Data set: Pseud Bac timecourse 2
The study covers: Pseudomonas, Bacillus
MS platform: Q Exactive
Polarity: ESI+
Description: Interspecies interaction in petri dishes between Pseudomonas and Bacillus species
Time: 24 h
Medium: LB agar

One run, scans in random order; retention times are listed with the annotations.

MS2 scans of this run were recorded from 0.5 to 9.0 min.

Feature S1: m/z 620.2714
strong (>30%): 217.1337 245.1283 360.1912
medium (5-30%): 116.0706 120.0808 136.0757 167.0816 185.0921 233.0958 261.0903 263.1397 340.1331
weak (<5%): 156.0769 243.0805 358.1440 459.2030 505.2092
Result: Ion C29H42N5O8S+, likely [M+H]+ of C29H41N5O8S; structure open. Likely class: Polypeptides. Observed at 2.7 min.
Chance of each structure for C29H41N5O8S [M+H]+: CSCCC(NC(=O)C(N)CCC(=O)O)C(=O)N1CCCC1C(=O)NC(Cc1ccccc1)C(=O)N1CCCC1C(=O)O (in silico), p=23%; not listed, p=77%
Fragment ions: 116.0706 = C5H10NO2+; 120.0808 = C8H10N+; 136.0757 = C8H10NO+; 167.0816 = C8H11N2O2+; 185.0921 = C8H13N2O3+; 217.1337 = C13H17N2O+; 245.1283 = C14H17N2O2+; 263.1397 = C14H19N2O3+

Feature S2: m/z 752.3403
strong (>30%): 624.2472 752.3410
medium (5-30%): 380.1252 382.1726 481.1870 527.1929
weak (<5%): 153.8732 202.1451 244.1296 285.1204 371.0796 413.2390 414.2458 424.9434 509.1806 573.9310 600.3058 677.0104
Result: Ion C35H51N7NaO8S+, likely [M+Na]+ of C35H51N7O8S; structure open. Likely class: Polypeptides. Observed at 2.6 min.
Chance of each structure for C35H51N7O8S [M+Na]+: CSCCC(NC(=O)C1CCC(=O)N1)C(=O)N1CCCC1C(=O)NC(Cc1ccccc1)C(=O)N1CCCC1C(=O)NC(CCCCN)C(=O)O (in silico), p=19%; not listed, p=81%

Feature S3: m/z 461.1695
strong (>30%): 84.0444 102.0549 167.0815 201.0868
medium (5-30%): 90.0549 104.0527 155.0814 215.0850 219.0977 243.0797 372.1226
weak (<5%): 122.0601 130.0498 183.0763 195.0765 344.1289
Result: Ion C18H29N4O8S+, likely [M+H]+ of C18H28N4O8S; structure open. Likely class: Polypeptides. Observed at 1.7 min.
Chance of each structure: CSCCC(NC(=O)C1CCC(=O)N1)C(=O)NC(CCC(=O)O)C(=O)NC(C)C(=O)O as [M+H]+ (in silico), p=17%; CSCCC(NC(=O)C(N)CCC(=O)O)C(=O)NC(CCC(=O)O)C(=O)NC(C)C(=O)O as [M+H-H2O]+ (in silico), p=3%; not listed, p=80%
Fragment ions: 84.0444 = C4H6NO+; 90.0549 = C3H8NO2+; 102.0549 = C4H8NO2+; 104.0527 = C4H10NS+; 155.0814 = C7H11N2O2+; 167.0815 = C8H11N2O2+; 201.0868 = C8H13N2O4+; 219.0977 = C8H15N2O5+; 372.1226 = C15H22N3O6S+

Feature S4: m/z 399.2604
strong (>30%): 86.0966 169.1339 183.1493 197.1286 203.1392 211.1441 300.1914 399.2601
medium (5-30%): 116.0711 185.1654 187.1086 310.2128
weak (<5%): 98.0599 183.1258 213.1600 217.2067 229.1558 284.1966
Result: Ion C19H35N4O5+, likely [M+H]+ of C19H34N4O5; structure open. Likely class: Polypeptides. Observed at 1.9 min.
Chance of each structure for C19H34N4O5 [M+H]+: CCC(C)C(NC(=O)C1CCCN1C(=O)C(N)C(C)C)C(=O)NC(C)C(=O)O (in silico), p=6%; CC(C)CC(NC(=O)C1CCCN1C(=O)C(N)C(C)C)C(=O)NC(C)C(=O)O (in silico), p=6%; not listed, p=88%
Fragment ions: 86.0966 = C5H12N+; 116.0711 = C5H10NO2+; 169.1339 = C9H17N2O+; 183.1493 = C10H19N2O+; 185.1654 = C10H21N2O+; 187.1086 = C8H15N2O3+; 197.1286 = C10H17N2O2+; 203.1392 = C9H19N2O3+; 211.1441 = C11H19N2O2+; 213.1600 = C11H21N2O2+; 300.1914 = C14H26N3O4+; 310.2128 = C16H28N3O3+; 399.2601 = C19H35N4O5+ (precursor)

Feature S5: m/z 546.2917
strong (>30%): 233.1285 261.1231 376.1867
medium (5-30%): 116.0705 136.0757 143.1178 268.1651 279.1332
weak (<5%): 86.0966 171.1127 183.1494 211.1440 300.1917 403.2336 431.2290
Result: Ion C27H40N5O7+, likely [M+H]+ of C27H39N5O7; structure open. Likely class: Polypeptides. Observed at 2.2 min.
Chance of each structure for C27H39N5O7 [M+H]+: CC(N)C(=O)NC(C(=O)N1CCCC1C(=O)NC(Cc1ccc(O)cc1)C(=O)N1CCCC1C(=O)O)C(C)C, p=9%; CCC(C)C(NC(=O)CN)C(=O)N1CCCC1C(=O)NC(Cc1ccc(O)cc1)C(=O)N1CCCC1C(=O)O (in silico), p=3%; not listed, p=88%
Fragment ions: 116.0705 = C5H10NO2+; 136.0757 = C8H10NO+; 143.1178 = C7H15N2O+; 171.1127 = C8H15N2O2+; 183.1494 = C10H19N2O+; 233.1285 = C13H17N2O2+; 261.1231 = C14H17N2O3+; 268.1651 = C13H22N3O3+; 279.1332 = C14H19N2O4+; 376.1867 = C19H26N3O5+

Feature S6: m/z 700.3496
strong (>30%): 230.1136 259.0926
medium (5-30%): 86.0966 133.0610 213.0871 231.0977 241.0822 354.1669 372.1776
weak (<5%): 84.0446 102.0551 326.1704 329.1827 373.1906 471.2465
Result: Ion C30H50N7O12+, likely [M+H]+ of C30H49N7O12; structure open. Likely class: Carboxylic acids and derivatives. Observed at 1.9 min.
Chance of each structure for C30H49N7O12 [M+H]+: CCC(C)C(NC(=O)C(CCC(=O)O)NC(=O)C(N)CCC(=O)O)C(=O)NC(C(=O)N1CCCC1C(=O)NC(CC(N)=O)C(=O)O)C(C)C, p=49%; not listed, p=51%
Fragment ions: 86.0966 = C5H12N+; 102.0551 = C4H8NO2+; 133.0610 = C4H9N2O3+; 213.0871 = C9H13N2O4+; 329.1827 = C14H25N4O5+

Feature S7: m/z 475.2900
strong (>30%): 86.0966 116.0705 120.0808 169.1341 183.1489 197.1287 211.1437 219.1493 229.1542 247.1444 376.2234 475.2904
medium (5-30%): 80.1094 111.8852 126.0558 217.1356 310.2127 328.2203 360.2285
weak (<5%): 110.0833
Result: Ion C25H39N4O5+, likely [M+H]+ of C25H38N4O5; structure open. Likely class: Polypeptides. Observed at 2.9 min.
Fragment ions: 86.0966 = C5H12N+; 116.0705 = C5H10NO2+; 120.0808 = C8H10N+; 126.0558 = C6H8NO2+; 169.1341 = C9H17N2O+; 183.1489 = C10H19N2O+; 197.1287 = C10H17N2O2+; 211.1437 = C11H19N2O2+; 219.1493 = C13H19N2O+; 229.1542 = C11H21N2O3+; 247.1444 = C14H19N2O2+; 310.2127 = C16H28N3O3+; 360.2285 = C20H30N3O3+; 376.2234 = C20H30N3O4+; 475.2904 = C25H39N4O5+ (precursor)

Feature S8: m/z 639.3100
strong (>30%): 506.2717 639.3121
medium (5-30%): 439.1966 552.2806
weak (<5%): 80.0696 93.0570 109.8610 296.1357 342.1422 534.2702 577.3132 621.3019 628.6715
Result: Ion C30H44N6NaO8+, likely [M+Na]+ of C30H44N6O8; structure open. Likely class: Polypeptides. Observed at 2.6 min.
Fragment ions: 577.3132 = C29H42N6NaO5+; 621.3019 = C30H42N6NaO7+; 639.3121 = C30H44N6NaO8+ (precursor)

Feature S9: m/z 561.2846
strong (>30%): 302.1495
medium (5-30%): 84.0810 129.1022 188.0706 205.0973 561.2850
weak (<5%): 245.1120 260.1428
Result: Composition C27H41N6O5S+; not identified further. Observed at 2.2 min.
Fragment ions: 84.0810 = C5H10N+; 129.1022 = C6H13N2O+; 188.0706 = C11H10NO2+; 205.0973 = C11H13N2O2+; 561.2850 = C27H41N6O5S+ (precursor)

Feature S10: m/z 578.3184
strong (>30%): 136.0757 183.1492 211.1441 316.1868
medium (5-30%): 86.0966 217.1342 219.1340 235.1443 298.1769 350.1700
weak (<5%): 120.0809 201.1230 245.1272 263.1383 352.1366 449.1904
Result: Ion C28H44N5O8+, likely [M+H]+ of C28H43N5O8; structure open. Observed at 2.1 min.
Fragment ions: 86.0966 = C5H12N+; 136.0757 = C8H10NO+; 183.1492 = C10H19N2O+; 201.1230 = C9H17N2O3+; 211.1441 = C11H19N2O2+; 217.1342 = C13H17N2O+; 219.1340 = C9H19N2O4+; 235.1443 = C13H19N2O2+; 298.1769 = C14H24N3O4+; 316.1868 = C14H26N3O5+; 350.1700 = C17H24N3O5+

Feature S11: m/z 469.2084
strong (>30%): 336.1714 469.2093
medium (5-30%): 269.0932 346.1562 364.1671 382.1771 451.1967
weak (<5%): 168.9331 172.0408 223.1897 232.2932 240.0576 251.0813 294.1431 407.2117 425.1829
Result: Ion C19H34N4NaO6S+, likely [M+Na]+ of C19H34N4O6S; structure open. Another ion of the same compound would help confirm this. Observed at 1.7 min.
Fragment ions: 172.0408 = C5H11NNaO2S+; 269.0932 = C10H18N2NaO3S+; 336.1714 = C15H27N3NaO2S+; 346.1562 = C16H25N3NaO2S+; 382.1771 = C16H29N3NaO4S+; 451.1967 = C19H32N4NaO5S+; 469.2093 = C19H34N4NaO6S+ (precursor)

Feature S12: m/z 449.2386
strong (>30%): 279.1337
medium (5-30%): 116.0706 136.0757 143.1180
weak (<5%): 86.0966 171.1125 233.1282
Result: Ion C22H33N4O6+, likely [M+H]+ of C22H32N4O6; structure open. Likely class: Polypeptides. Observed at 1.9 min.
Chance of each structure for C22H32N4O6 [M+H]+: CCC(C)C(NC(=O)CN)C(=O)N1CCCC1C(=O)NC(Cc1ccc(O)cc1)C(=O)O (in silico), p=17%; CC(N)C(=O)NC(C(=O)N1CCCC1C(=O)NC(Cc1ccc(O)cc1)C(=O)O)C(C)C (in silico), p=3%; CC(C)CC(NC(=O)CN)C(=O)N1CCCC1C(=O)NC(Cc1ccc(O)cc1)C(=O)O (in silico), p=3%; not listed, p=77%
Fragment ions: 116.0706 = C5H10NO2+; 136.0757 = C8H10NO+; 143.1180 = C7H15N2O+; 171.1125 = C8H15N2O2+; 279.1337 = C14H19N2O4+

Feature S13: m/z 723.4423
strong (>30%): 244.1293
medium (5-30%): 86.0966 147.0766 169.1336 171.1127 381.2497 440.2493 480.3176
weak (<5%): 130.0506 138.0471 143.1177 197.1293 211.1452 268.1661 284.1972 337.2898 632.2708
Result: Ion C34H59N8O9+, likely [M+H]+ of C34H58N8O9; structure open. Observed at 2.4 min.
Fragment ions: 86.0966 = C5H12N+; 143.1177 = C7H15N2O+; 147.0766 = C5H11N2O3+; 169.1336 = C9H17N2O+; 171.1127 = C8H15N2O2+; 211.1452 = C11H19N2O2+; 268.1661 = C13H22N3O3+; 440.2493 = C20H34N5O6+

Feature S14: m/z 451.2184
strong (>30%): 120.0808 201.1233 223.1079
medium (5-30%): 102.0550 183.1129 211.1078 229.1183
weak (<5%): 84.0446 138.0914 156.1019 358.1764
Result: Composition C21H31N4O7+; not identified further. Likely class: Polypeptides. Observed at 1.9 min.
Fragment ions: 102.0550 = C4H8NO2+; 120.0808 = C8H10N+; 183.1129 = C9H15N2O2+; 201.1233 = C9H17N2O3+; 211.1078 = C10H15N2O3+; 223.1079 = C11H15N2O3+; 229.1183 = C10H17N2O4+

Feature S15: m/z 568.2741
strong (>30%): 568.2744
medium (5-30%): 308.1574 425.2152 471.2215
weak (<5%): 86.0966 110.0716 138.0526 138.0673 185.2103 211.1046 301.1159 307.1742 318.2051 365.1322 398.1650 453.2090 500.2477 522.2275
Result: Ion C27H39N5NaO7+, likely [M+Na]+ of C27H39N5O7; structure open. Likely class: Polypeptides. Observed at 2.2 min.
Chance of each structure for C27H39N5O7 [M+Na]+: CC(N)C(=O)NC(C(=O)N1CCCC1C(=O)NC(Cc1ccc(O)cc1)C(=O)N1CCCC1C(=O)O)C(C)C, p=8%; CC(C)CC(N)C(=O)NCC(=O)N1CCCC1C(=O)NC(Cc1ccc(O)cc1)C(=O)N1CCCC1C(=O)O (in silico), p=5%; not listed, p=87%
Fragment ions: 86.0966 = C5H12N+; 110.0716 = C5H8N3+; 138.0526 = C5H9NNaO2+; 425.2152 = C21H30N4NaO4+; 453.2090 = C22H30N4NaO5+; 568.2744 = C27H39N5NaO7+ (precursor)

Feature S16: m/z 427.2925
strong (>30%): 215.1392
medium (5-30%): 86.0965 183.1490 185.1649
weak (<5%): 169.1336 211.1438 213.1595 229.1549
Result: Ion C21H39N4O5+, likely [M+H]+ of C21H38N4O5; structure open. Likely class: Polypeptides. Observed at 2.3 min.
Chance of each structure for C21H38N4O5 [M+H]+: CC(C)CC(NC(=O)C(N)C(C)C)C(=O)N1CCCC1C(=O)NC(C(=O)O)C(C)C, p=30%; CCC(C)C(NC(=O)C(N)C(C)C)C(=O)N1CCCC1C(=O)NC(C(=O)O)C(C)C (in silico), p=6%; CC(C)CC(N)C(=O)NC(C(=O)N1CCCC1C(=O)NC(C(=O)O)C(C)C)C(C)C (in silico), p=3%; CCC(C)C(N)C(=O)NC(C(=O)N1CCCC1C(=O)NC(C(=O)O)C(C)C)C(C)C (in silico), p=3%; not listed, p=58%
Fragment ions: 86.0965 = C5H12N+; 183.1490 = C10H19N2O+; 185.1649 = C10H21N2O+; 215.1392 = C10H19N2O3+

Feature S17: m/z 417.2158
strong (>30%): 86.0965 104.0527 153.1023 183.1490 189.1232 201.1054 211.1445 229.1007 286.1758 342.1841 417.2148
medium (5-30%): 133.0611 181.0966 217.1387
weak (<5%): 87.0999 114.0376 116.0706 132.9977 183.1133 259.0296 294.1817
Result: Ion C18H33N4O5S+, likely [M+H]+ of C18H32N4O5S; structure open. Likely class: Polypeptides. Observed at 1.9 min.
Chance of each structure for C18H32N4O5S [M+H]+: CSCCC(N)C(=O)N1CCCC1C(=O)NC(CC(C)C)C(=O)NCC(=O)O (in silico), p=12%; CCC(C)C(NC(=O)C1CCCN1C(=O)C(N)CCSC)C(=O)NCC(=O)O (in silico), p=4%; not listed, p=84%
Fragment ions: 86.0965 = C5H12N+; 104.0527 = C4H10NS+; 133.0611 = C4H9N2O3+; 153.1023 = C8H13N2O+; 181.0966 = C9H13N2O2+; 183.1490 = C10H19N2O+; 189.1232 = C8H17N2O3+; 201.1054 = C9H17N2OS+; 211.1445 = C11H19N2O2+; 286.1758 = C13H24N3O4+; 294.1817 = C15H24N3O3+; 342.1841 = C16H28N3O3S+; 417.2148 = C18H33N4O5S+ (precursor)

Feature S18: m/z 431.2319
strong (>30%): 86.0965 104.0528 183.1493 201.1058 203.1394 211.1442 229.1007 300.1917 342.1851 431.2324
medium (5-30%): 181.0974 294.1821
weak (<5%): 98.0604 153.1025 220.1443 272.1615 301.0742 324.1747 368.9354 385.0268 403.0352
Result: Ion C19H35N4O5S+, likely [M+H]+ of C19H34N4O5S; structure open. Likely class: Polypeptides. Observed at 2.0 min.
Chance of each structure for C19H34N4O5S [M+H]+: CSCCC(N)C(=O)N1CCCC1C(=O)NC(CC(C)C)C(=O)NC(C)C(=O)O (in silico), p=6%; CCC(C)C(NC(=O)C1CCCN1C(=O)C(N)CCSC)C(=O)NC(C)C(=O)O (in silico), p=4%; not listed, p=90%
Fragment ions: 86.0965 = C5H12N+; 104.0528 = C4H10NS+; 181.0974 = C9H13N2O2+; 183.1493 = C10H19N2O+; 201.1058 = C9H17N2OS+; 203.1394 = C9H19N2O3+; 211.1442 = C11H19N2O2+; 294.1821 = C15H24N3O3+; 300.1917 = C14H26N3O4+; 342.1851 = C16H28N3O3S+; 431.2324 = C19H35N4O5S+ (precursor)

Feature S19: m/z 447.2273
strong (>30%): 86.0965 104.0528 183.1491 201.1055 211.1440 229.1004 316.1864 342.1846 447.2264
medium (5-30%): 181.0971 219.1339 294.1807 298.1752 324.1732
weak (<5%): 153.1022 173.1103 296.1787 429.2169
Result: Ion C19H35N4O6S+, likely [M+H]+ of C19H34N4O6S; structure open. Observed at 1.7 min.
Fragment ions: 86.0965 = C5H12N+; 104.0528 = C4H10NS+; 181.0971 = C9H13N2O2+; 183.1491 = C10H19N2O+; 201.1055 = C9H17N2OS+; 211.1440 = C11H19N2O2+; 219.1339 = C9H19N2O4+; 294.1807 = C15H24N3O3+; 298.1752 = C14H24N3O4+; 316.1864 = C14H26N3O5+; 324.1732 = C16H26N3O2S+; 342.1846 = C16H28N3O3S+; 447.2264 = C19H35N4O6S+ (precursor)

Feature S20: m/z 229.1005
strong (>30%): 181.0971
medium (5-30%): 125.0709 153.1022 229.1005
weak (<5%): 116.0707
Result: Composition C10H17N2O2S+; not identified further. Observed at 1.7 min.
Fragment ions: 125.0709 = C6H9N2O+; 153.1022 = C8H13N2O+; 181.0971 = C9H13N2O2+; 229.1005 = C10H17N2O2S+ (precursor)

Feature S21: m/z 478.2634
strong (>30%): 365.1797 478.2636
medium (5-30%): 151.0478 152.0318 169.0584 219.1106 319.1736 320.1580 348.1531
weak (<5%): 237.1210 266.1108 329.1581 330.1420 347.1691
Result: Ion C21H37N5NaO6+, likely [M+Na]+ of C21H37N5O6; structure open. Observed at 2.2 min.
Fragment ions: 151.0478 = C5H8N2NaO2+; 152.0318 = C5H7NNaO3+; 169.0584 = C5H10N2NaO3+; 219.1106 = C10H16N2NaO2+; 237.1210 = C10H18N2NaO3+; 319.1736 = C14H24N4NaO3+; 347.1691 = C15H24N4NaO4+; 348.1531 = C15H23N3NaO5+; 365.1797 = C15H26N4NaO5+; 478.2636 = C21H37N5NaO6+ (precursor)
